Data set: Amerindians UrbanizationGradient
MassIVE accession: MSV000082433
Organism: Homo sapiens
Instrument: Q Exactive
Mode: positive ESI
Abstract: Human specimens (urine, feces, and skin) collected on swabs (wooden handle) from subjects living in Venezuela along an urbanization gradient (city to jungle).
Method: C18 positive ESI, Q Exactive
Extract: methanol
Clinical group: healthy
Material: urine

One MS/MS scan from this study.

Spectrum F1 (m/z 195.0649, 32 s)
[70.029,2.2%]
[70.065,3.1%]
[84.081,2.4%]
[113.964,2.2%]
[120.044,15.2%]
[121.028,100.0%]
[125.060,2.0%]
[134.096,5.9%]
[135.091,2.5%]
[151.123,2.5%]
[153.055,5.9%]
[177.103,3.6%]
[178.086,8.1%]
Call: C10H11O4+; most likely C10H10O4 as [M+H]+. No structure assigned. (p = 0.93).
Peak assignments: 121.028: C7H5O2+ (loss of C3H6O2) | 153.055: C8H9O3+ (loss of C2H2O)
